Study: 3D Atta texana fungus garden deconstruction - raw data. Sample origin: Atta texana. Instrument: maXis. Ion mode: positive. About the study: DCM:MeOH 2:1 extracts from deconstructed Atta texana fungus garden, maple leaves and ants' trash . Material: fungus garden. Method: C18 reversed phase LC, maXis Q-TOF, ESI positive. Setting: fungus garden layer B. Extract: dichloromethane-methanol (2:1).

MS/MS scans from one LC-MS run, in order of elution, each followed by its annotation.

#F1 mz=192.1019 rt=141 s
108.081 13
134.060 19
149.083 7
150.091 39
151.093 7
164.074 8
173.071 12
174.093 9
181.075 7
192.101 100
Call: Ion formula C11H14NO2+; adduct and structure open.
Peak assignments: 108.081 = C7H10N+ (C4H4O2 lost) | 134.060 = C8H8NO+ (C3H6O lost) | 149.083 = C9H11NO+• | 150.091 = C9H12NO+ (C2H2O lost) | 192.101 = precursor

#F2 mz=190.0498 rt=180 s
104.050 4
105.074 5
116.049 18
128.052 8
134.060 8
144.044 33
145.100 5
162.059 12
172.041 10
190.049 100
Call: C10H8NO3+; most likely C10H7NO3 as [M+H]+. No structure assigned.
Peak assignments: 104.050 = C7H6N+ (C3H2O3 lost) | 116.049 = C8H6N+ (C2H2O3 lost) | 134.060 = C8H8NO+ (C2O2 lost) | 144.044 = C9H6NO+ (CH2O2 lost) | 190.049 = precursor
Chance of each structure for C10H7NO3 [M+H]+: Kynurenic acid, O=C(O)c1cc(=O)c2ccccc2[nH]1, p=0.10 | not listed, p=0.90

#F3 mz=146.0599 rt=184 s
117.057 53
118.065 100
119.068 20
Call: Ion formula C9H8NO+; adduct and structure open.
Peak assignments: 117.057 = C8H7N+• | 118.065 = C8H8N+ (CO lost)

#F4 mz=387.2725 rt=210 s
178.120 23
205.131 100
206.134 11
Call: Ion formula C20H36N4NaO2+; adduct and structure open.
Peak assignments: 178.120 = C9H17NNaO+ | 205.131 = C10H18N2NaO+

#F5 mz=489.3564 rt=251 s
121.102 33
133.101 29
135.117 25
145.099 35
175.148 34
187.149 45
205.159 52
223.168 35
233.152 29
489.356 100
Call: Ion formula C30H49O5+; adduct and structure open. Likely class: Prenol lipids.
Peak assignments: 121.102 = C9H13+ | 133.101 = C10H13+ | 135.117 = C10H15+ | 175.148 = C13H19+ | 187.149 = C14H19+ | 205.159 = C14H21O+ | 223.168 = C14H23O2+ | 233.152 = C15H21O2+ | 489.356 = precursor

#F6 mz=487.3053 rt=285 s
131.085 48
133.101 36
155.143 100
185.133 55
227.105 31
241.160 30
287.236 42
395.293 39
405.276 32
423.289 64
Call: Ion formula C29H43O6+; adduct and structure open.
Peak assignments: 131.085 = C10H11+ | 133.101 = C10H13+ | 155.143 = C10H19O+ | 185.133 = C14H17+ | 287.236 = C20H31O+ | 395.293 = C27H39O2+ (C2H4O4 lost) | 405.276 = C28H37O2+ (CH6O4 lost) | 423.289 = C28H39O3+ (CH2O2 + H2O lost)

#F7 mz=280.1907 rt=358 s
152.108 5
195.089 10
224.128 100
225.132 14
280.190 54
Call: C16H26NO3+; most likely C16H25NO3 as [M+H]+. No structure assigned.
Peak assignments: 152.108 = C9H14NO+ | 224.128 = C12H18NO3+ (C4H8 lost) | 280.190 = precursor

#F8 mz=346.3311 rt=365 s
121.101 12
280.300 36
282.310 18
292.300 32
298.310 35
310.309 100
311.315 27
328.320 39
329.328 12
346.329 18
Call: C20H44NO3+; most likely C20H43NO3 as [M+H]+. No structure assigned.
Peak assignments: 121.101 = C9H13+ | 280.300 = C19H38N+ (CH6O3 lost) | 292.300 = C20H38N+ (3 H2O lost) | 298.310 = C19H40NO+ (CH4O2 lost) | 310.309 = C20H40NO+ (2 H2O lost) | 328.320 = C20H42NO2+ (H2O lost) | 346.329 = precursor

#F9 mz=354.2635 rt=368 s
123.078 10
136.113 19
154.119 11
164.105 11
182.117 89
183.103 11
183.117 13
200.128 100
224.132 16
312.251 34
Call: Ion formula C20H36NO4+; adduct and structure open.
Peak assignments: 136.113 = C9H14N+ | 182.117 = C10H16NO2+ | 183.103 = C13H13N+• | 183.117 = C14H15+ | 200.128 = C10H18NO3+

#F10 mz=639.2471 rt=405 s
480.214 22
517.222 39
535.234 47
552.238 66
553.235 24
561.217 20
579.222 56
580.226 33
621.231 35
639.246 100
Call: C35H35N4O8+; most likely C35H34N4O8 as [M+H]+. No structure assigned. Likely class: Tetrapyrroles and derivatives.
Peak assignments: 552.238 = C34H34NO6+ (CHN3O2 lost) | 553.235 = C33H33N2O6+ (C2H2N2O2 lost) | 579.222 = C33H31N4O6+ (C2H4O2 lost) | 621.231 = C35H33N4O7+ (H2O lost) | 639.246 = precursor

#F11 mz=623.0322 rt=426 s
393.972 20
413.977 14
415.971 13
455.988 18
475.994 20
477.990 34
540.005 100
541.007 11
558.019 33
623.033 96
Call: Unknown.

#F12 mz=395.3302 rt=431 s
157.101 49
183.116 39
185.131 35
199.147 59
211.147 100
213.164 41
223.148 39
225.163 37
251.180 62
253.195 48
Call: Ion formula C28H43O+; adduct and structure open. Likely class: Steroids and steroid derivatives.
Peak assignments: 157.101 = C12H13+ | 183.116 = C14H15+ | 199.147 = C15H19+ | 211.147 = C16H19+ | 213.164 = C16H21+ | 223.148 = C17H19+ | 225.163 = C17H21+ | 251.180 = C19H23+ | 253.195 = C19H25+
Chance of each structure: Cerevisterol, CC(C)C(C)C=CC(C)C1CCC2C3=CC(O)C4(O)CC(O)CCC4(C)C3CCC21C as [M+H-2H2O]+, p=0.16 | ergosta-5,7,22,24(28)-tetraen-3beta-ol, C=C(C=CC(C)C1CCC2C3=CC=C4CC(O)CCC4(C)C3CCC21C)C(C)C as [M+H]+, p=0.14 | 2beta,3beta,12alpha-trihydroxyergosta-7,22-diene, CC(C)C(C)C=CC(C)C1CCC2C3=CCC4CC(O)C(O)CC4(C)C3CC(O)C21C as [M+H-2H2O]+, p=0.06 | not listed, p=0.64
